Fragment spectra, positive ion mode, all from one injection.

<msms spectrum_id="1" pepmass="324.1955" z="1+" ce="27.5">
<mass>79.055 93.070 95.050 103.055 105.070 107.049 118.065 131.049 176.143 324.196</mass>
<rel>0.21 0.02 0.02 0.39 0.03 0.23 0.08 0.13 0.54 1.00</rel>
<ann>"C6H7+" "C7H9+" "" "C8H7+" "C8H9+" "C7H7O+" "C8H8N+" "C9H7O+" "C12H18N+" "C21H26NO2+ precursor"</ann>
</msms>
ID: The ion is C21H26NO2+. Confidence 0.99.

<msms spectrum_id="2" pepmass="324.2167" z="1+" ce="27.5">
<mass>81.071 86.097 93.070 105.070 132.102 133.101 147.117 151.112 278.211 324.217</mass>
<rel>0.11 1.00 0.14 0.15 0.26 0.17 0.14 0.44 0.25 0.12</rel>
<ann>"C6H9+" "C5H12N+" "C7H9+" "C8H9+" "C6H14NO2+" "C10H13+" "C11H15+" "C10H15O+" "C17H28NO2+ (CH2O2 lost)" "C18H30NO4+ precursor"</ann>
</msms>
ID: [M+H]+ of JA-L-Ile (C18H29NO4); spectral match. CCC=CCC1C(=O)CCC1CC(=O)NC(C(=O)O)C(C)CC A positional isomer or stereoisomer could give the same spectrum.

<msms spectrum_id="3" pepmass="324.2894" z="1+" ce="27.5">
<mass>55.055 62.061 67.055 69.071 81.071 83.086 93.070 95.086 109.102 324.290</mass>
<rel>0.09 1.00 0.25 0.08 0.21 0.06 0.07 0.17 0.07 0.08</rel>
<ann>"C4H7+" "C2H8NO+" "C5H7+" "C5H9+" "C6H9+" "C6H11+" "C7H9+" "C7H11+" "C8H13+" "C20H38NO2+ precursor"</ann>
</msms>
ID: [M+H]+ of NAE 18:2, C20H37NO2. Confidence 0.98.

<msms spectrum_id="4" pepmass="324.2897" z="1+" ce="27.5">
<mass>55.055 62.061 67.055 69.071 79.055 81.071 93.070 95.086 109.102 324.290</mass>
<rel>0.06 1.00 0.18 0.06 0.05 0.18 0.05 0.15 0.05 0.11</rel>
<ann>"C4H7+" "C2H8NO+" "C5H7+" "C5H9+" "C6H7+" "C6H9+" "C7H9+" "C7H11+" "C8H13+" "C20H38NO2+ precursor"</ann>
</msms>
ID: [M+H]+ of NAE 18:2, C20H37NO2. Confidence 0.99.

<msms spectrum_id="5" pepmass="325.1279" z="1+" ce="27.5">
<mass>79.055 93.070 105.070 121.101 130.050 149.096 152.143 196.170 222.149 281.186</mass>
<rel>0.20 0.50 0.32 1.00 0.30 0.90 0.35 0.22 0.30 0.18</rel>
<ann>"C6H7+" "C7H9+" "C8H9+" "C9H13+" "" "C10H13O+" "" "" "" ""</ann>
</msms>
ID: The ion is C16H21O7+. Confidence 0.98.

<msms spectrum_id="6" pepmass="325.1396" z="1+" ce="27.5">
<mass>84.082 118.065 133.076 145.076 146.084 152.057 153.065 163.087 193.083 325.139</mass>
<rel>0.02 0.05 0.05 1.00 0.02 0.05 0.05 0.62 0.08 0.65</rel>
<ann>"" "C8H8N+" "C8H9N2+" "C9H9N2+" "" "" "" "C9H11N2O+" "" "C15H21N2O6+ precursor"</ann>
</msms>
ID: C15H21N2O6+; most likely C15H20N2O6 as [M+H]+. No structure assigned. Confidence 0.98.
Chance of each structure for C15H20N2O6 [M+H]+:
- Cc1ccc2nc(COC3OC(CO)C(O)C(O)C3O)[nH]c2c1 (in silico) (0.14)
- something else (0.86)

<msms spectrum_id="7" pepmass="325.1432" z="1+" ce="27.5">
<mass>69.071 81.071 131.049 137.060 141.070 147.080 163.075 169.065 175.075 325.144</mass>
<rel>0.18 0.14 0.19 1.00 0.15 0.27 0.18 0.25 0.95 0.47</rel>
<ann>"C5H9+" "C6H9+" "C9H7O+" "C8H9O2+" "C11H9+" "C10H11O+" "C10H11O2+" "C12H9O+" "C11H11O2+" "C20H21O4+ precursor"</ann>
</msms>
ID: The ion is C20H21O4+. Confidence 0.99.
Chance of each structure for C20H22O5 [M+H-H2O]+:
- COc1cc(C=CCOCC=Cc2ccc(O)c(OC)c2)ccc1O (0.10)
- COc1cc(C2CCc3cc(C=CCO)cc(OC)c3O2)ccc1O (0.05)
- something else (0.85)

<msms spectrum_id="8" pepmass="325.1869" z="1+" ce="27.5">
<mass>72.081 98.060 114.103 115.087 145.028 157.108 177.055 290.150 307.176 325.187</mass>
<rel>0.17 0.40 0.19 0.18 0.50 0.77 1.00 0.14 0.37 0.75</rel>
<ann>"C4H10N+" "C5H8NO+" "C5H12N3+" "C5H11N2O+" "C9H5O2+" "C6H13N4O+" "C10H9O3+" "C15H20N3O3+ (H2O + NH3 lost)" "C15H23N4O3+ (H2O lost)" "C15H25N4O4+ precursor"</ann>
</msms>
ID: C15H25N4O4+; most likely C15H24N4O4 as [M+H]+. No structure assigned. Confidence 0.98.
Chance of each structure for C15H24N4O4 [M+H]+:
- COc1cc(C(O)CC(=O)NCCCCNC(=N)N)ccc1O (in silico) (0.19)
- something else (0.81)

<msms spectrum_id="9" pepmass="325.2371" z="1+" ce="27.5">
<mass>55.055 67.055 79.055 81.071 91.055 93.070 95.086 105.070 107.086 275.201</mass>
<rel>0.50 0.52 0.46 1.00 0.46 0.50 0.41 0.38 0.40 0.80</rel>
<ann>"C4H7+" "C5H7+" "C6H7+" "C6H9+" "C7H7+" "C7H9+" "C7H11+" "C8H9+" "C8H11+" "C18H27O2+ (CH6O2 lost)"</ann>
</msms>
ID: The ion is C19H33O4+. Confidence 1.00.

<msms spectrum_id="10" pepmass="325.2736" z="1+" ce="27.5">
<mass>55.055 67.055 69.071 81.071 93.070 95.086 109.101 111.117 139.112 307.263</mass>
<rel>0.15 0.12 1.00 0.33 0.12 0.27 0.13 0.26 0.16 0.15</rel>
<ann>"C4H7+" "C5H7+" "C5H9+" "C6H9+" "C7H9+" "C7H11+" "C8H13+" "C8H15+" "C9H15O+" "C20H35O2+ (H2O lost)"</ann>
</msms>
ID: The ion is C20H37O3+. Confidence 0.99.

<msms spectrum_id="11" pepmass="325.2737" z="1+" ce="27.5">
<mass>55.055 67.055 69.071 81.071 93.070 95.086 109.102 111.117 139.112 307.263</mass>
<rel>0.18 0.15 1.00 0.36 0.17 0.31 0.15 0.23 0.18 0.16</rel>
<ann>"C4H7+" "C5H7+" "C5H9+" "C6H9+" "C7H9+" "C7H11+" "C8H13+" "C8H15+" "C9H15O+" "C20H35O2+ (H2O lost)"</ann>
</msms>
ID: The ion is C20H37O3+. Confidence 0.99.

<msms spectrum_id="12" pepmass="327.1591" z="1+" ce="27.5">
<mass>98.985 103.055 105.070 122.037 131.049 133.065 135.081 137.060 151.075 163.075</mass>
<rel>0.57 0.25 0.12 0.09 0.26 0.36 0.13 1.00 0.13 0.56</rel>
<ann>"" "C8H7+" "C8H9+" "" "C9H7O+" "C9H9O+" "C9H11O+" "C8H9O2+" "C9H11O2+" "C10H11O2+"</ann>
</msms>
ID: The ion is C20H23O4+. Confidence 1.00.
Chance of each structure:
- Secoisolariciresinol, COc1cc(CC(CO)C(CO)Cc2ccc(O)c(OC)c2)ccc1O as [M+H-2H2O]+ (0.30)
- COc1ccc2c(c1)CC(C1COc3ccc(OC)cc3C1)CO2 as [M+H]+ (0.03)
- something else (0.67)

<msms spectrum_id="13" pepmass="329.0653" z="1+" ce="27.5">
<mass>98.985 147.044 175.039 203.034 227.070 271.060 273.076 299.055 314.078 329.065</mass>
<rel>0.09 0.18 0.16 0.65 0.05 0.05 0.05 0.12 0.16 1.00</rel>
<ann>"" "C9H7O2+" "C10H7O3+" "C11H7O4+" "C14H11O3+" "C15H11O5+ (C2H2O2 lost)" "C15H13O5+ (C2O2 lost)" "C16H11O6+ (CH2O lost)" "" "C17H13O7+ precursor"</ann>
</msms>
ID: The ion is C17H13O7+. Confidence 0.96.

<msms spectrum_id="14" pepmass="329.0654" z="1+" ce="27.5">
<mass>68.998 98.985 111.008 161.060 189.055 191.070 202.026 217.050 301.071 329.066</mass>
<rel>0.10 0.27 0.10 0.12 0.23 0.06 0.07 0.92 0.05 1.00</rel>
<ann>"C3HO2+" "" "C5H3O3+" "C10H9O2+" "C11H9O3+" "" "" "C12H9O4+" "C16H13O6+ (CO lost)" "C17H13O7+ precursor"</ann>
</msms>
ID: C17H13O7+; most likely C17H12O7 as [M+H]+. No structure assigned. Confidence 0.77.

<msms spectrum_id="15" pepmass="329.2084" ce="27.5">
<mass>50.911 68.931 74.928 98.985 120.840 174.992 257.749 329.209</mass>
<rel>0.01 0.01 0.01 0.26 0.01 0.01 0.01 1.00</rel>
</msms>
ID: Not annotated.

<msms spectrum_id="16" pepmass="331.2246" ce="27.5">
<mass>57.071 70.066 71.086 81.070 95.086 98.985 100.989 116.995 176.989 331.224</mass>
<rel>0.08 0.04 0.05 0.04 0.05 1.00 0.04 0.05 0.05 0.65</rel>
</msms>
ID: No annotation.

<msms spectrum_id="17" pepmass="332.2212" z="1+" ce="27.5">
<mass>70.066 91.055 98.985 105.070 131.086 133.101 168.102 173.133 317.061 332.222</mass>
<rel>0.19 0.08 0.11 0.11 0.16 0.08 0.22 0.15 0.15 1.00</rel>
<ann>"C4H8N+" "C7H7+" "" "C8H9+" "C10H11+" "C10H13+" "C9H14NO2+" "C13H17+" "" "C20H30NO3+ precursor"</ann>
</msms>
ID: The ion is C20H30NO3+. Confidence 0.99.

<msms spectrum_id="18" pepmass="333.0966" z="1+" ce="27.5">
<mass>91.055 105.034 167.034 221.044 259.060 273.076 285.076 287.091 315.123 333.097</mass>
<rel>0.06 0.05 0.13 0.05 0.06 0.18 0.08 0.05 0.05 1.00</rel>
<ann>"C7H7+" "C7H5O+" "C8H7O4+" "C11H9O5+" "C14H11O5+ (C3H6O2 lost)" "C15H13O5+ (C2H4O2 lost)" "C16H13O5+ (CH4O2 lost)" "C16H15O5+ (CH2O2 lost)" "" "C17H17O7+ precursor"</ann>
</msms>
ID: C17H17O7+; most likely C17H16O7 as [M+H]+. No structure assigned. Confidence 0.84.
Chance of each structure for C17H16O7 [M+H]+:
- COC1=CCC(c2oc3cc(OC)cc(O)c3c(=O)c2O)C=C1O (0.10)
- COc1cc(O)c2c(=O)cc(C3(O)C=CC(=O)CC3OC)oc2c1 (in silico) (0.07)
- COc1cc(O)c2c(c1)OC(=C1C=CC(C)(O)C(O)=C1)C(O)C2=O (0.07)
- COC1=CC(O)(c2cc(=O)c3c(O)cc(OC)cc3o2)CCC1=O (in silico) (0.04)
- something else (0.72)

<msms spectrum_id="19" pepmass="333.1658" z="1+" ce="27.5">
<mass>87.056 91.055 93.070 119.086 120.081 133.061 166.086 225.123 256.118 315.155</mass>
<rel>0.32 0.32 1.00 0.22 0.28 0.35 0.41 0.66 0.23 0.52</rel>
<ann>"C3H7N2O+" "C7H7+" "C7H9+" "C9H11+" "C8H10N+" "C4H9N2O3+" "C9H12NO2+" "C11H17N2O3+" "C12H18NO5+ (C2H7NO2 lost)" "C14H23N2O6+ (H2O lost)"</ann>
</msms>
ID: C14H25N2O7+; most likely C14H24N2O7 as [M+H]+. No structure assigned. Confidence 0.72.
Chance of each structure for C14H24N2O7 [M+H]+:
- NC(=O)CC(NC(=O)CC(O)CCCCCCC(=O)O)C(=O)O (in silico) (0.11)
- something else (0.89)

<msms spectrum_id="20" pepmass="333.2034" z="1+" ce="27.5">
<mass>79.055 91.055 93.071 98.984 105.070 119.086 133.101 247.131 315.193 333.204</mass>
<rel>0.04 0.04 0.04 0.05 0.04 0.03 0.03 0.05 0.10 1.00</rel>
<ann>"C6H7+" "C7H7+" "C7H9+" "" "C8H9+" "C9H11+" "C10H13+" "C13H20NaO3+ (C5H10O lost)" "C18H28NaO3+ (H2O lost)" "C18H30NaO4+ precursor"</ann>
</msms>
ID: C18H30NaO4+; most likely C18H30O4 as [M+Na]+. No structure assigned. Confidence 0.97.

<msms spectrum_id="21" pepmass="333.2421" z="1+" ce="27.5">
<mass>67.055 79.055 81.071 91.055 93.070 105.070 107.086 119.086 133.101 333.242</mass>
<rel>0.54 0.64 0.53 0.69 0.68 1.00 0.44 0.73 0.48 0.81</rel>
<ann>"C5H7+" "C6H7+" "C6H9+" "C7H7+" "C7H9+" "C8H9+" "C8H11+" "C9H11+" "C10H13+" "C21H33O3+ precursor"</ann>
</msms>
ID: The ion is C21H33O3+. Confidence 0.99.

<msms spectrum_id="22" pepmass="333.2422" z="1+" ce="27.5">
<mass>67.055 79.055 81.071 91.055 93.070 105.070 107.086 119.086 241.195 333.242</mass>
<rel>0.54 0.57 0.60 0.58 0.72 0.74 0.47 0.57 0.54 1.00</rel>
<ann>"C5H7+" "C6H7+" "C6H9+" "C7H7+" "C7H9+" "C8H9+" "C8H11+" "C9H11+" "C18H25+ (C3H8O3 lost)" "C21H33O3+ precursor"</ann>
</msms>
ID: The ion is C21H33O3+. Confidence 1.00.

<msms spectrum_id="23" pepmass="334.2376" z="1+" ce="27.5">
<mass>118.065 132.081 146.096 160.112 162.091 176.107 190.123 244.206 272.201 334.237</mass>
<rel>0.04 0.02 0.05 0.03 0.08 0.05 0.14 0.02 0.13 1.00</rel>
<ann>"C8H8N+" "C9H10N+" "C10H12N+" "C11H14N+" "C10H12NO+" "C11H14NO+" "C12H16NO+" "C17H26N+ (C3H6O3 lost)" "C18H26NO+ (C2H6O2 lost)" "C20H32NO3+ precursor"</ann>
</msms>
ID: C20H32NO3+; most likely C20H31NO3 as [M+H]+. No structure assigned. Confidence 0.84.

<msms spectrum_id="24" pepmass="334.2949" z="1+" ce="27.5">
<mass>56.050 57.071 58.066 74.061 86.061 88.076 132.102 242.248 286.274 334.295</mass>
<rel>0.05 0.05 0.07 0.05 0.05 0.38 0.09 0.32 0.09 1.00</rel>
<ann>"C3H6N+" "C4H9+" "C3H8N+" "C3H8NO+" "C4H8NO+" "C4H10NO+" "C6H14NO2+" "C15H32NO+ (C3H8O3 lost)" "C17H36NO2+ (CH4O2 lost)" "C18H40NO4+ precursor"</ann>
</msms>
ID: C18H40NO4+; most likely C18H39NO4 as [M+H]+. No structure assigned. Likely class: Organonitrogen compounds. Confidence 0.92.
Chance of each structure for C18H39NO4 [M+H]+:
- CCCCCCCCCCCC[N+]([O-])(CCO)CCOCCO (in silico) (0.12)
- 3-[2,3-dihydroxypropyl(dodecyl)amino]propane-1,2-diol, CCCCCCCCCCCCN(CC(O)CO)CC(O)CO (0.11)
- something else (0.77)

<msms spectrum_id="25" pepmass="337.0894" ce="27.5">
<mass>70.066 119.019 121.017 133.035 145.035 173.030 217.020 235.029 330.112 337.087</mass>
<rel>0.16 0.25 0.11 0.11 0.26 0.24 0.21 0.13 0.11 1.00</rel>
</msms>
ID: No annotation.

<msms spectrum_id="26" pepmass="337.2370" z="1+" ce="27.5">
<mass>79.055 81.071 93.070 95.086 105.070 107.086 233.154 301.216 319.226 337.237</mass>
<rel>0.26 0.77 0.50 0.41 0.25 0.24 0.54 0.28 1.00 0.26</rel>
<ann>"C6H7+" "C6H9+" "C7H9+" "C7H11+" "C8H9+" "C8H11+" "C15H21O2+" "C20H29O2+ (2 H2O lost)" "C20H31O3+ (H2O lost)" "C20H33O4+ precursor"</ann>
</msms>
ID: The ion is C20H33O4+. Confidence 1.00.

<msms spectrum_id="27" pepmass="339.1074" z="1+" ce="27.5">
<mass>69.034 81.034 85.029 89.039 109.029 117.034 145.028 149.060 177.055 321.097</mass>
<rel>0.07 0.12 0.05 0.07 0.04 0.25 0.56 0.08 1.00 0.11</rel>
<ann>"C4H5O+" "C5H5O+" "C4H5O2+" "C7H5+" "C6H5O2+" "C8H5O+" "C9H5O2+" "C9H9O2+" "C10H9O3+" "C16H17O7+ (H2O lost)"</ann>
</msms>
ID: The ion is C16H19O8+. Likely class: Cinnamic acids and derivatives. Confidence 1.00.

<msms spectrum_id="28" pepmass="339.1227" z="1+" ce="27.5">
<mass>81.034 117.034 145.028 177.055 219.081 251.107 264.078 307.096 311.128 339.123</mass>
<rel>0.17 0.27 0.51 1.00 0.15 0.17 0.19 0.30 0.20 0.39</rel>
<ann>"C5H5O+" "C8H5O+" "C9H5O2+" "C10H9O3+" "C16H11O+" "C17H15O2+ (C3H4O3 lost)" "C17H12O3+•" "C19H15O4+ (CH4O lost)" "C19H19O4+ (CO lost)" "C20H19O5+ precursor"</ann>
</msms>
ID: The ion is C20H19O5+. Confidence 1.00.

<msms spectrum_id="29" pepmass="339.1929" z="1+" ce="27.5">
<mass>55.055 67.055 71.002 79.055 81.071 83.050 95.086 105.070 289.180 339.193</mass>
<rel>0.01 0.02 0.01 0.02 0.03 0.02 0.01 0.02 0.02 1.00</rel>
<ann>"C4H7+" "C5H7+" "" "C6H7+" "C6H9+" "C5H7O+" "C7H11+" "C8H9+" "C18H25O3+ (C2H3Na lost)" "C20H28NaO3+ precursor"</ann>
</msms>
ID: C20H28NaO3+; most likely C20H28O3 as [M+Na]+. No structure assigned. Confidence 1.00.
Chance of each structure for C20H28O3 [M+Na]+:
- 5,6-epoxyretinoate, CC(C=CC12OC1(C)CCCC2(C)C)=CC=CC(C)=CC(=O)O (0.26)
- hydroxyretinoate, CC(C=CC1=C(C)C(O)CCC1(C)C)=CC=CC(C)=CC(=O)O (0.08)
- CCC=CCC=CC=CC=CC1OC(=O)CCCC=CCC1O (0.07)
- Topsentolide A2, CCC=CCC=CCC1OC1C=CC1CC=CCCCC(=O)O1 (0.04)
- something else (0.55)

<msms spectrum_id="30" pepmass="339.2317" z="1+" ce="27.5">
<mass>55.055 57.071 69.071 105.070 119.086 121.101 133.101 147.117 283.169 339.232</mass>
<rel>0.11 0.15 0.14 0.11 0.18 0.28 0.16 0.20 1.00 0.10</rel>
<ann>"C4H7+" "C4H9+" "C5H9+" "C8H9+" "C9H11+" "C9H13+" "C10H13+" "C11H15+" "C19H23O2+ (C4H8 lost)" "C23H31O2+ precursor"</ann>
</msms>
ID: The ion is C23H31O2+. Confidence 0.92.

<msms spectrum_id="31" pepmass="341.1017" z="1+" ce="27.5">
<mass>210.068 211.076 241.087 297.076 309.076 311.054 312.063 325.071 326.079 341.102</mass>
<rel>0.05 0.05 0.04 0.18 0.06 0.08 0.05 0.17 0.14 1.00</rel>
<ann>"C14H10O2+•" "C14H11O2+" "C15H13O3+" "C17H13O5+ (C2H4O lost)" "C18H13O5+ (CH4O lost)" "C17H11O6+ (C2H6 lost)" "C17H12O6+•" "C18H13O6+ (CH4 lost)" "C18H14O6+•" "C19H17O6+ precursor"</ann>
</msms>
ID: C19H17O6+; most likely C19H16O6 as [M+H]+. No structure assigned. Confidence 0.89.
Chance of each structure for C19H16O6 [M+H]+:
- 2,4,8-trimethoxy-6H-isochromeno[4,3-c]chromen-11-one, COc1ccc2c(c1)COc1c-2c(=O)oc2cc(OC)cc(OC)c12 (0.08)
- 2,3,8-trimethoxy-6H-isochromeno[4,3-c]chromen-11-one, COc1ccc2c(c1)COc1c-2c(=O)oc2cc(OC)c(OC)cc12 (0.05)
- something else (0.87)

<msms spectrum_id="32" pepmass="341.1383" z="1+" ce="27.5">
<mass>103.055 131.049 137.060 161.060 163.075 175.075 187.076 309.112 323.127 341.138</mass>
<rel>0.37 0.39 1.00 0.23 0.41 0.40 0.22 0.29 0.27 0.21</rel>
<ann>"C8H7+" "C9H7O+" "C8H9O2+" "C10H9O2+" "C10H11O2+" "C11H11O2+" "C12H11O2+" "C19H17O4+ (CH4O lost)" "" "C20H21O5+ precursor"</ann>
</msms>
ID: The ion is C20H21O5+. Confidence 1.00.

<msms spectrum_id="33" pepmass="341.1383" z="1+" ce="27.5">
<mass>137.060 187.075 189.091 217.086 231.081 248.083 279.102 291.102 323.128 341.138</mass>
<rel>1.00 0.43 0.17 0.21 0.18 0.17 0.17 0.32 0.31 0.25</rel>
<ann>"C8H9O2+" "C12H11O2+" "C12H13O2+" "C13H13O3+" "C17H11O+" "C17H12O2+•" "C18H15O3+ (C2H6O2 lost)" "C19H15O3+ (CH6O2 lost)" "C20H19O4+ (H2O lost)" "C20H21O5+ precursor"</ann>
</msms>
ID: The ion is C20H21O5+. Confidence 1.00.

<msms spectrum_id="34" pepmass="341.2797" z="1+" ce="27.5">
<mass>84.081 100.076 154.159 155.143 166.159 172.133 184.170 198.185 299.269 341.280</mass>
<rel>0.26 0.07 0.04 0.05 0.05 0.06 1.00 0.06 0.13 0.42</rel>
<ann>"C5H10N+" "C5H10NO+" "C10H20N+" "C10H19O+" "C11H20N+" "C9H18NO2+" "C11H22NO+" "C12H24NO+" "C17H35N2O2+ (C2H2O lost)" "C19H37N2O3+ precursor"</ann>
</msms>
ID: C19H37N2O3+; most likely C19H36N2O3 as [M+H]+. No structure assigned. Confidence 0.78.

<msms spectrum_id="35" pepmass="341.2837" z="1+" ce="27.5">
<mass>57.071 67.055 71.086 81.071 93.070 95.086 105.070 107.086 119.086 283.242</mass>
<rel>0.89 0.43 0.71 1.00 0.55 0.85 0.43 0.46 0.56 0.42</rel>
<ann>"C4H9+" "C5H7+" "C5H11+" "C6H9+" "C7H9+" "C7H11+" "C8H9+" "C8H11+" "C9H11+" "C21H31+ (C3H6O lost)"</ann>
</msms>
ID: The ion is C24H37O+. Confidence 1.00.

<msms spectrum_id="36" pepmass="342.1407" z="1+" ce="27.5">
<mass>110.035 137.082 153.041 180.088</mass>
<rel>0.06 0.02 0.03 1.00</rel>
<ann>"C4H4N3O+" "" "" "C7H10N5O+"</ann>
</msms>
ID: The ion is C13H20N5O6+. Likely class: Purine nucleosides. Confidence 0.99.

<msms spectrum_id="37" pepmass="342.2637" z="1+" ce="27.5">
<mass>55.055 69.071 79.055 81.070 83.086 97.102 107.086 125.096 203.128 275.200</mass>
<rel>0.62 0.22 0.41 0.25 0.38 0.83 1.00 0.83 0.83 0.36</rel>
<ann>"C4H7+" "C5H9+" "C6H7+" "C6H9+" "C6H11+" "C7H13+" "C8H11+" "C8H13O+" "C10H19O4+" "C18H27O2+ (CH9NO2 lost)"</ann>
</msms>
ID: C19H36NO4+; most likely C19H32O4 as [M+NH4]+. No structure assigned. Confidence 0.95.

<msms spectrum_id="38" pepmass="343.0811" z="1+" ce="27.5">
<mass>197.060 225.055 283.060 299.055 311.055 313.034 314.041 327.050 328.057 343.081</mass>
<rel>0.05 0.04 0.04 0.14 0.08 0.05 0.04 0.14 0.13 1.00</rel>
<ann>"C13H9O2+" "C14H9O3+" "C16H11O5+ (C2H4O2 lost)" "C16H11O6+ (C2H4O lost)" "C17H11O6+ (CH4O lost)" "C16H9O7+ (C2H6 lost)" "C16H10O7+•" "C17H11O7+ (CH4 lost)" "C17H12O7+•" "C18H15O7+ precursor"</ann>
</msms>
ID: C18H15O7+; most likely C18H14O7 as [M+H]+. No structure assigned. Confidence 0.84.

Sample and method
Organism listed for the study: Albizia julibrissin
Acquired on: Q Exactive
Study: Reference metabolome of Albizia julibrissin, several tissues, redundant spectra removed
